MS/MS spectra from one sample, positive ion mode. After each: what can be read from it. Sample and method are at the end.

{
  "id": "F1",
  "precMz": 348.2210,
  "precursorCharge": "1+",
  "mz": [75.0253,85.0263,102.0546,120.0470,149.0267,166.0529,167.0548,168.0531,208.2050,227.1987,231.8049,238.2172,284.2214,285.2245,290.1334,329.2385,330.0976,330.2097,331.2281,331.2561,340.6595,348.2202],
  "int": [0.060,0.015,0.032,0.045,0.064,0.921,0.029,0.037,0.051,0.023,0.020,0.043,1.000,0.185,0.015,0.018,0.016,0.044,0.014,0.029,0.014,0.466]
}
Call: Likely formula C17H33NO4S ([M+H]+, ion C17H34NO4S+). Observed at 5.1 min.
Fragment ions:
- 75.0253 C3H7S+
- 120.0470 C4H10NOS+
- 149.0267 C5H9O3S+
- 166.0529 C5H12NO3S+
- 208.2050 C14H26N+
- 284.2214 C16H30NO3+ loss of CH4OS
- 330.2097 C17H32NO3S+ loss of H2O
- 348.2202 precursor
Structure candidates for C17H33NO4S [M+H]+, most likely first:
- 0.15 2-(dodecanoylamino)-4-methylsulfinylbutanoic acid, CCCCCCCCCCCC(=O)NC(CCS(C)=O)C(=O)O (in silico)
- 0.85 not listed

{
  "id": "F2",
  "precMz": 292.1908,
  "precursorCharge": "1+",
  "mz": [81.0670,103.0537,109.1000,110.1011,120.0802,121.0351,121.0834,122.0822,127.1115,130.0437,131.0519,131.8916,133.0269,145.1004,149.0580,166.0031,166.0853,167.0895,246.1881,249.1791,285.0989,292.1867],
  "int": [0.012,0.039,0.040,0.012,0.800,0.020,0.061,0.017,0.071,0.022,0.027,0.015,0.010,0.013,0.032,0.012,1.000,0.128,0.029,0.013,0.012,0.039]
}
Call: Neutral formula C17H25NO3 ([M+H]+); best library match Phe-C8:0, SMILES CCCCCCCC(=O)NC(Cc1ccccc1)C(=O)O. Observed at 5.2 min.
Fragment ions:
- 103.0537 C8H7+
- 109.1000 C8H13+
- 120.0802 C8H10N+ phenylalanine immonium
- 127.1115 C8H15O+ (piece *C(=O)CCCCCCC)
- 166.0853 C9H12NO2+ (piece *NC(Cc1ccccc1)C(=O)O)
- 292.1867 precursor

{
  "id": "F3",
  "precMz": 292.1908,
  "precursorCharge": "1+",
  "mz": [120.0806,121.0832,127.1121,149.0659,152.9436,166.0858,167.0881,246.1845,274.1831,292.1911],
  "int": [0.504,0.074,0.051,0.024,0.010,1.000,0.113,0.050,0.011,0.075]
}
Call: Ion formula C17H26NO3+; adduct and structure open. Observed at 5.2 min.
Fragment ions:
- 120.0806 C8H10N+
- 127.1121 C8H15O+
- 166.0858 C9H12NO2+
- 246.1845 C16H24NO+ loss of CH2O2
- 292.1911 precursor

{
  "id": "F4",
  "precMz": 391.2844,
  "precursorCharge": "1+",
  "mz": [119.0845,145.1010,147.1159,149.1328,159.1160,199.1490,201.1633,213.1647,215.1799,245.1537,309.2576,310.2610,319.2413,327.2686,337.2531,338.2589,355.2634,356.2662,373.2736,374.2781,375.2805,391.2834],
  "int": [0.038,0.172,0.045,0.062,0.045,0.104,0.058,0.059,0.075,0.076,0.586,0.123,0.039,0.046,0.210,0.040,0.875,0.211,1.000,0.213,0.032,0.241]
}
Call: [M+H]+ of 12-Ketolithocholic acid (C24H38O4); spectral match. CC(CCC(=O)O)C1CCC2C3CCC4CC(O)CCC4(C)C3CC(=O)C12C. Observed at 5.2 min.
Fragment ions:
- 145.1010 C11H13+
- 149.1328 C11H17+
- 201.1633 C15H21+
- 245.1537 C16H21O2+
- 309.2576 C23H33+ loss of CH6O4
- 319.2413 C24H31+ loss of H8O4
- 373.2736 C24H37O3+ loss of H2O
- 391.2834 precursor

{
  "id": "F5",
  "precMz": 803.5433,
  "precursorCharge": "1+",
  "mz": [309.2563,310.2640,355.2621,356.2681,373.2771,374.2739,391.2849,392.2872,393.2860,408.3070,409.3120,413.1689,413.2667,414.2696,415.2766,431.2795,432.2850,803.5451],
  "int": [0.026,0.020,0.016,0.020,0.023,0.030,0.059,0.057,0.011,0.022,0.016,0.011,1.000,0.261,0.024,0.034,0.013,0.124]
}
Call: Ion formula C48H76NaO8+; adduct and structure open. Observed at 5.2 min.
Fragment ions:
- 413.2667 C26H37O4+
- 803.5451 precursor

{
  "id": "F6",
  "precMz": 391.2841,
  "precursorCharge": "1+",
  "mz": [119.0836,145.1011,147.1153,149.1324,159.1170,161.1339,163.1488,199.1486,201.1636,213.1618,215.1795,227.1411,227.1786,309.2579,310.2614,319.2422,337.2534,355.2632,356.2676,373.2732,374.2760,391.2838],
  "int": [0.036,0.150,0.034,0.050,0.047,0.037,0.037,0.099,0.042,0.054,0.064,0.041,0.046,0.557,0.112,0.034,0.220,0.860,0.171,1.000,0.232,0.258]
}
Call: Neutral formula C24H38O4 ([M+H]+); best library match 12-Ketolithocholic acid, SMILES CC(CCC(=O)O)C1CCC2C3CCC4CC(O)CCC4(C)C3CC(=O)C12C. Observed at 5.2 min.
Fragment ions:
- 145.1011 C11H13+
- 149.1324 C11H17+
- 199.1486 C15H19+
- 201.1636 C15H21+
- 215.1795 C16H23+
- 227.1786 C17H23+
- 319.2422 C24H31+ loss of H8O4
- 355.2632 C24H35O2+ loss of 2 H2O
- 373.2732 C24H37O3+ loss of H2O
- 391.2838 precursor

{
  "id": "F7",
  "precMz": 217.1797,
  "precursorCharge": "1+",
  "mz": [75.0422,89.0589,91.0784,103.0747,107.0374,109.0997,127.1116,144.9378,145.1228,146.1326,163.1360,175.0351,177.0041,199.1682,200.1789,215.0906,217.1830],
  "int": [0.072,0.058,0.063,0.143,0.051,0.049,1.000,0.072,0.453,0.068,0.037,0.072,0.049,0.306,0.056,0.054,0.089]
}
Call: Ion formula C12H25O3+; adduct and structure open. Another ion of the same compound would help confirm this. Observed at 5.5 min.
Fragment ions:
- 103.0747 C5H11O2+
- 127.1116 C8H15O+ loss of C4H10O2
- 145.1228 C8H17O2+ loss of C4H8O
- 199.1682 C12H23O2+ loss of H2O

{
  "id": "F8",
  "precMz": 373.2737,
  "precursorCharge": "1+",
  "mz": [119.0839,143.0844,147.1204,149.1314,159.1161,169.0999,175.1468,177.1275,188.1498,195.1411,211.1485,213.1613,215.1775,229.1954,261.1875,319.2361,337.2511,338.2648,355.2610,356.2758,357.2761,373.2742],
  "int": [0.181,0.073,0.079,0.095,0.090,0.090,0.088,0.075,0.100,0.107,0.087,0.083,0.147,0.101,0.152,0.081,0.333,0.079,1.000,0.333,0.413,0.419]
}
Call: Ion formula C24H37O3+; adduct and structure open. Likely class: Steroids and steroid derivatives. Observed at 5.5 min.
Fragment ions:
- 143.0844 C11H11+
- 149.1314 C11H17+
- 159.1161 C12H15+
- 169.0999 C13H13+
- 175.1468 C13H19+
- 177.1275 C12H17O+
- 211.1485 C16H19+
- 229.1954 C17H25+
- 337.2511 C24H33O+ loss of 2 H2O
- 355.2610 C24H35O2+ loss of H2O
- 373.2742 precursor

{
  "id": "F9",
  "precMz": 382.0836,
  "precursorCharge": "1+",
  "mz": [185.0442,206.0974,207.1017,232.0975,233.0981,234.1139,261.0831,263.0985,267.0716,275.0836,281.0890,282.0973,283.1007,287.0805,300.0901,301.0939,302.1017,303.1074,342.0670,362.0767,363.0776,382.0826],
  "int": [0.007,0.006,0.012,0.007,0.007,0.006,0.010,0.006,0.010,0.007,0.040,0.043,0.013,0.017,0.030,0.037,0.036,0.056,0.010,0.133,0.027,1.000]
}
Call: [M+H]+ of celecoxib (C17H14F3N3O2S); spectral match. Cc1ccc(-c2cc(C(F)(F)F)nn2-c2ccc(S(N)(=O)=O)cc2)cc1. Observed at 5.6 min.
Fragment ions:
- 267.0716 C16H9F2N2+
- 275.0836 C14H15N2O2S+
- 281.0890 C14H12F3N2O+
- 282.0973 C14H13F3N2O+•
- 300.0901 C14H15F3N2S+•
- 301.0939 C17H12F3N2+ (piece *c1ccc(-n2nc(C(F)(F)F)cc2-c2ccc(C)cc2)cc1)
- 302.1017 C17H13F3N2+•
- 362.0767 C17H14F2N3O2S+ loss of HF
- 382.0826 precursor

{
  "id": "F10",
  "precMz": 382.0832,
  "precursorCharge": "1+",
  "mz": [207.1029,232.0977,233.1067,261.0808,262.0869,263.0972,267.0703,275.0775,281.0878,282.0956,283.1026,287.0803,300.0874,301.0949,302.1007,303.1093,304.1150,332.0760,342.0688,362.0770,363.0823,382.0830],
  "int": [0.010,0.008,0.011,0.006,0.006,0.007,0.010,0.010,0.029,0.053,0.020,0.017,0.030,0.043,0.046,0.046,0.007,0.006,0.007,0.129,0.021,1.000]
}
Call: Neutral formula C17H14F3N3O2S ([M+H]+); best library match celecoxib, SMILES Cc1ccc(-c2cc(C(F)(F)F)nn2-c2ccc(S(N)(=O)=O)cc2)cc1. Isomers are not excluded. Observed at 5.6 min.
Fragment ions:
- 233.1067 C16H13N2+
- 275.0775 C15H10F3N2+
- 281.0878 C17H11F2N2+
- 282.0956 C17H12F2N2+•
- 283.1026 C17H13F2N2+ loss of H2FNO2S
- 303.1093 C17H14F3N2+ (piece *c1ccc(-n2nc(C(F)(F)F)cc2-c2ccc(C)cc2)cc1)
- 362.0770 C17H14F2N3O2S+ loss of HF
- 382.0830 precursor

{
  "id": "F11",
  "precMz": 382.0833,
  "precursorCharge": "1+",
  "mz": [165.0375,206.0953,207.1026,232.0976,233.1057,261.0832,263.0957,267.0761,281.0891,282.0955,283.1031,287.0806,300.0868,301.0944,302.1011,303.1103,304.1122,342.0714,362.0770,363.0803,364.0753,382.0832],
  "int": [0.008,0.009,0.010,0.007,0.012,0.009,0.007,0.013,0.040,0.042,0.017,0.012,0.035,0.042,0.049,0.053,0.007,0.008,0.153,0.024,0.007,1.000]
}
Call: [M+H]+, C17H14F3N3O2S, Cc1ccc(-c2cc(C(F)(F)F)nn2-c2ccc(S(N)(=O)=O)cc2)cc1, celecoxib [level 2]. Observed at 5.6 min.
Fragment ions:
- 233.1057 C16H13N2+
- 267.0761 C13H13F2N2S+
- 281.0891 C14H12F3N2O+
- 282.0955 C17H12F2N2+•
- 283.1031 C17H13F2N2+ loss of H2FNO2S
- 300.0868 C17H11F3N2+•
- 301.0944 C17H12F3N2+ (piece *c1ccc(-n2nc(C(F)(F)F)cc2-c2ccc(C)cc2)cc1)
- 302.1011 C17H13F3N2+•
- 303.1103 C17H14F3N2+ (piece *c1ccc(-n2nc(C(F)(F)F)cc2-c2ccc(C)cc2)cc1)
- 362.0770 C17H14F2N3O2S+ loss of HF
- 382.0832 precursor

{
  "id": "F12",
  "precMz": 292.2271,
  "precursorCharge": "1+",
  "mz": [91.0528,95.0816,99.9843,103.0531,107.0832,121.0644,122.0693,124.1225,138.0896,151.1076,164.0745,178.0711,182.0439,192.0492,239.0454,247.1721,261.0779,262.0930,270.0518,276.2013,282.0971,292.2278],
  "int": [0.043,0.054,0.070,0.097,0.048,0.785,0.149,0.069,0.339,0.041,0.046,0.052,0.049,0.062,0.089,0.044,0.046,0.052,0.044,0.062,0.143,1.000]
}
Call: Ion formula C18H30NO2+; adduct and structure open. Observed at 5.6 min.
Fragment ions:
- 103.0531 C8H7+
- 121.0644 C8H9O+
- 292.2278 precursor

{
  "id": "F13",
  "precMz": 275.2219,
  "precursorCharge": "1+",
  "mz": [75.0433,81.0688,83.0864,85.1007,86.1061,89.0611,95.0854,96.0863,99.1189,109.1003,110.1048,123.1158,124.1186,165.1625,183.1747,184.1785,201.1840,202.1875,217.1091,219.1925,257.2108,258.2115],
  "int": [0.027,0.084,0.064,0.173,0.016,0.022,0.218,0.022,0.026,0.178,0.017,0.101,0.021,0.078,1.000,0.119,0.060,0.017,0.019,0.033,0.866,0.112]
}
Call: Lipid MG 12:0 (C15H30O4, [M+H]+); chains and positions are not fixed. Observed at 5.9 min.
Fragment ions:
- 81.0688 C6H9+
- 85.1007 C6H13+
- 95.0854 C7H11+
- 109.1003 C8H13+
- 123.1158 C9H15+
- 165.1625 C12H21+
- 183.1747 C12H23O+ loss of C3H8O3
- 201.1840 C12H25O2+ loss of C3H6O2
- 257.2108 C15H29O3+ loss of H2O

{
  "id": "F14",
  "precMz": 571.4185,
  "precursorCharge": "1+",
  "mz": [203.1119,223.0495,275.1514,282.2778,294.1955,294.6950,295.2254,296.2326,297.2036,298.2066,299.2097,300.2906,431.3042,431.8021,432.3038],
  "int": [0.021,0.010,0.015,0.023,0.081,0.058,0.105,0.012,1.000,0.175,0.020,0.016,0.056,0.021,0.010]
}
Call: Ion formula C30H60NaO8+; adduct and structure open. Observed at 5.9 min.
Fragment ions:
- 295.2254 C18H31O3+
- 297.2036 C15H30NaO4+

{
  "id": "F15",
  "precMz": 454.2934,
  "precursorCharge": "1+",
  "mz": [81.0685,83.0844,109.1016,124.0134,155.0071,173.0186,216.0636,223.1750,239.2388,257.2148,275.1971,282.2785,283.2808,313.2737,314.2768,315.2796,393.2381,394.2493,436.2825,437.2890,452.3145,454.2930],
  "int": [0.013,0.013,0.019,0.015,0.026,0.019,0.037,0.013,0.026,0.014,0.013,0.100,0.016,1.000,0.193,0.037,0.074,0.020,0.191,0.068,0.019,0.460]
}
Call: lysophosphatidylethanolamine; LPE 16:0; C21H44NO7P; [M+H]+. Observed at 5.9 min.
Fragment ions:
- 282.2785 C18H36NO+
- 313.2737 C19H37O3+
- 393.2381 C19H38O6P+ loss of C2H7NO
- 454.2930 precursor

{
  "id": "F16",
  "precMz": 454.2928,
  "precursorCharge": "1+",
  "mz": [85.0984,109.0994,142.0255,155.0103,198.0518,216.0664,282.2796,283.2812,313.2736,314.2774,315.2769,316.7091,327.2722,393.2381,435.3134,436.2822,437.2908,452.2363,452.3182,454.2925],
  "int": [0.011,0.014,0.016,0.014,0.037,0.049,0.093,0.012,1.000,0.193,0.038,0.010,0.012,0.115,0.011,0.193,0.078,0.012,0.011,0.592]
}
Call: Lipid: LPE 16:0 (C21H44NO7P, [M+H]+). Observed at 5.9 min.
Fragment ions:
- 313.2736 C19H37O3+
- 393.2381 C19H38O6P+ loss of C2H7NO
- 436.2822 C21H43NO6P+ loss of H2O
- 454.2925 precursor

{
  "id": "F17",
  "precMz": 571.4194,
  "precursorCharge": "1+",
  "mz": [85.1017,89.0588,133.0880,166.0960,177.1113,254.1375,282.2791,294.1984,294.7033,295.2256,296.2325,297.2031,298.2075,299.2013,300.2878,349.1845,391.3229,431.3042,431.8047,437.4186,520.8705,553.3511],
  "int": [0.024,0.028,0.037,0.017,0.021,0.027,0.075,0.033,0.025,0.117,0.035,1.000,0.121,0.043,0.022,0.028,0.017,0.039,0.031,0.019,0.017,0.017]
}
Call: Ion formula C30H60NaO8+; adduct and structure open. Observed at 5.9 min.
Fragment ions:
- 295.2256 C18H31O3+
- 297.2031 C15H30NaO4+

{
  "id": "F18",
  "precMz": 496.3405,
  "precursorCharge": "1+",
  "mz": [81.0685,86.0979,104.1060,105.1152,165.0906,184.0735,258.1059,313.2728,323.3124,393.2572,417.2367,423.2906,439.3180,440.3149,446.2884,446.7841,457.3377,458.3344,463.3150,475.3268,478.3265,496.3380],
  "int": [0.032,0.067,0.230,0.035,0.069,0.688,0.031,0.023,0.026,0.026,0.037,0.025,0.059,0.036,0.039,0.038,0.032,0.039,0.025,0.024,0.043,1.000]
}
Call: [M+H]+ of LPC 16:0, C24H50NO7P (rule-based lipid annotation). The spectrum gives chain length, not branching or attachment site. Observed at 6.0 min.
Fragment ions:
- 104.1060 C5H14NO+
- 165.0906 C10H13O2+
- 184.0735 C5H15NO4P+
- 439.3180 C22H48O6P+ loss of C2H3NO
- 478.3265 C24H49NO6P+ loss of H2O
- 496.3380 precursor

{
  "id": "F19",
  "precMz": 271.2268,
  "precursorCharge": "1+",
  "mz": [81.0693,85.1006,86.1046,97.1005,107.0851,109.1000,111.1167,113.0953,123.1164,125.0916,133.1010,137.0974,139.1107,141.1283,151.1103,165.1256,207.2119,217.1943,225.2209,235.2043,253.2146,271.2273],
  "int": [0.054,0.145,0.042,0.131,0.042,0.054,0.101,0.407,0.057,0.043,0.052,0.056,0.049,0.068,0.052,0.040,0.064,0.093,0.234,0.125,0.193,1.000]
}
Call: Ion formula C16H31O3+; adduct and structure open. Observed at 6.1 min.
Fragment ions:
- 81.0693 C6H9+
- 85.1006 C6H13+
- 97.1005 C7H13+
- 107.0851 C8H11+
- 109.1000 C8H13+
- 111.1167 C8H15+
- 113.0953 C7H13O+
- 123.1164 C9H15+
- 133.1010 C10H13+
- 139.1107 C9H15O+
- 217.1943 C16H25+ loss of 3 H2O
- 225.2209 C15H29O+ loss of CH2O2
- 235.2043 C16H27O+ loss of 2 H2O
- 253.2146 C16H29O2+ loss of H2O
- 271.2273 precursor

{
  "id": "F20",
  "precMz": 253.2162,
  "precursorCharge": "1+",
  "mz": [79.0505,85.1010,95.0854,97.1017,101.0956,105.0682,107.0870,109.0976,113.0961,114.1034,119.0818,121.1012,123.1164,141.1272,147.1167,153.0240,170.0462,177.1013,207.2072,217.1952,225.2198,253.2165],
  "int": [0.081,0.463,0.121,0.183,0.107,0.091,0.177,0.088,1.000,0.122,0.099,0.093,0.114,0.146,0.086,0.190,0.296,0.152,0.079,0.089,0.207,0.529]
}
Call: Ion formula C16H29O2+; adduct and structure open. Observed at 6.1 min.
Fragment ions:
- 85.1010 C6H13+
- 95.0854 C7H11+
- 97.1017 C7H13+
- 101.0956 C6H13O+
- 113.0961 C7H13O+
- 121.1012 C9H13+
- 123.1164 C9H15+
- 141.1272 C9H17O+
- 217.1952 C16H25+ loss of 2 H2O
- 225.2198 C15H29O+ loss of CO
- 253.2165 precursor
Structure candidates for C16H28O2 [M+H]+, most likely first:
- 0.07 tetradeca-9,12-dienyl acetate, CC=CCC=CCCCCCCCCOC(C)=O
- 0.04 9E,11-Tetradecadienyl acetate, CCC=CC=CCCCCCCCCOC(C)=O
- 0.89 not listed

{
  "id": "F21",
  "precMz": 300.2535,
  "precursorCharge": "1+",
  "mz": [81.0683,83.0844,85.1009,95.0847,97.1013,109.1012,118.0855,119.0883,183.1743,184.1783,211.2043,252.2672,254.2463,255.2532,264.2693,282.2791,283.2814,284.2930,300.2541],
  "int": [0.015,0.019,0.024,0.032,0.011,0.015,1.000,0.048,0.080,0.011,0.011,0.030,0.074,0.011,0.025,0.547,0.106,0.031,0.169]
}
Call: Likely formula C17H33NO3 ([M+H]+, ion C17H34NO3+). Likely class: Carboxylic acids and derivatives. Observed at 6.2 min.
Fragment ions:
- 118.0855 C5H12NO2+
- 183.1743 C12H23O+
- 254.2463 C16H32NO+ loss of CH2O2
- 300.2541 precursor
Structure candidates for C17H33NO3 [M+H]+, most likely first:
- 0.21 Val-C12:0, CCCCCCCCCCCC(=O)NC(C(=O)O)C(C)C
- 0.10 2-(dodecanoylamino)pentanoic acid, CCCCCCCCCCCC(=O)NC(CCC)C(=O)O
- 0.69 not listed

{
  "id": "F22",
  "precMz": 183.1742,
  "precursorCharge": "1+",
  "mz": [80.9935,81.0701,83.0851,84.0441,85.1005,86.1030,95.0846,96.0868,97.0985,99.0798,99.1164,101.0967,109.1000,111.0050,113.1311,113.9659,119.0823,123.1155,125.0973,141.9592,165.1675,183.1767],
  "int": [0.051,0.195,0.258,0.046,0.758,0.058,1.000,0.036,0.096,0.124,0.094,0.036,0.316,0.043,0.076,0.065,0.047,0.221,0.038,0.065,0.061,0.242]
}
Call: Ion formula C12H23O+; adduct and structure open. Another ion of the same compound would help confirm this. Observed at 6.3 min.
Fragment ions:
- 81.0701 C6H9+
- 83.0851 C6H11+
- 85.1005 C6H13+ loss of C6H10O
- 95.0846 C7H11+ loss of C5H12O
- 99.0798 C6H11O+ loss of C6H12
- 99.1164 C7H15+ loss of C5H8O
- 109.1000 C8H13+ loss of C4H10O
- 123.1155 C9H15+ loss of C3H8O

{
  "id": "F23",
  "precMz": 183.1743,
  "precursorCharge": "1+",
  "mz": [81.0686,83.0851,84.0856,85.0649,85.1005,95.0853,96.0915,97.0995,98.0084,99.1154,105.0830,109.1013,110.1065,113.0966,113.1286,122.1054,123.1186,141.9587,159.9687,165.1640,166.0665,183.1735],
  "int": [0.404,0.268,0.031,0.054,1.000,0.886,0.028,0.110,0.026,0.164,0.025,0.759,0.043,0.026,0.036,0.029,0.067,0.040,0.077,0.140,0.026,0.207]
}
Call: Ion formula C12H23O+; adduct and structure open. Observed at 6.4 min.
Fragment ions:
- 83.0851 C6H11+
- 85.0649 C5H9O+ loss of C7H14
- 85.1005 C6H13+ loss of C6H10O
- 95.0853 C7H11+ loss of C5H12O
- 109.1013 C8H13+ loss of C4H10O
- 165.1640 C12H21+ loss of H2O
- 183.1735 precursor

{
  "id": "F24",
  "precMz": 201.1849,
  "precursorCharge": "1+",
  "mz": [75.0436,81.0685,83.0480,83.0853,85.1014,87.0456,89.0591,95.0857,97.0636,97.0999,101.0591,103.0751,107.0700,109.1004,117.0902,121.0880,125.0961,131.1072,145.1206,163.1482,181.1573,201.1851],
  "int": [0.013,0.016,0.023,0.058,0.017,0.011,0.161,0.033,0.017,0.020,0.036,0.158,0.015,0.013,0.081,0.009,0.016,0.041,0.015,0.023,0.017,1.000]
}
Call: Ion formula C12H25O2+; adduct and structure open. Observed at 6.4 min.
Fragment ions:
- 75.0436 C3H7O2+
- 83.0480 C5H7O+
- 83.0853 C6H11+
- 85.1014 C6H13+
- 95.0857 C7H11+
- 97.0636 C6H9O+
- 97.0999 C7H13+
- 101.0591 C5H9O2+
- 103.0751 C5H11O2+ loss of C7H14
- 109.1004 C8H13+ loss of C4H12O2
- 117.0902 C6H13O2+ loss of C6H12
- 131.1072 C7H15O2+ loss of C5H10
- 201.1851 precursor

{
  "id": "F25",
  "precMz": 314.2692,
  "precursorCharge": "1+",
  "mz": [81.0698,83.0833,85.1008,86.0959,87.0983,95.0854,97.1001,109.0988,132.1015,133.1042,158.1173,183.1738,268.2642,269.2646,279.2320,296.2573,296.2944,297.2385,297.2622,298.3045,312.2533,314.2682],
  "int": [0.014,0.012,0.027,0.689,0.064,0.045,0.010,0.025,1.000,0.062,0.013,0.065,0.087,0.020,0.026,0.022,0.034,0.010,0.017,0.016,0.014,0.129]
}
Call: Ion formula C18H36NO3+; adduct and structure open. Likely class: Carboxylic acids and derivatives. Observed at 6.4 min.
Fragment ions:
- 86.0959 C5H12N+
- 95.0854 C7H11+
- 132.1015 C6H14NO2+
- 183.1738 C12H23O+
- 314.2682 precursor

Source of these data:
Sample origin: Homo sapiens
MS platform: maXis
Preparation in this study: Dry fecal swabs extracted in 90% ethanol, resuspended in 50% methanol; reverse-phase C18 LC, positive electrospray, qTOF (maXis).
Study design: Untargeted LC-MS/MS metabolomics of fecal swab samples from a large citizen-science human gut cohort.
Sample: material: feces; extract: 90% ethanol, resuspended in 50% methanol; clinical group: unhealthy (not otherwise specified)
Study: AmericanGut3K dataset
Accession: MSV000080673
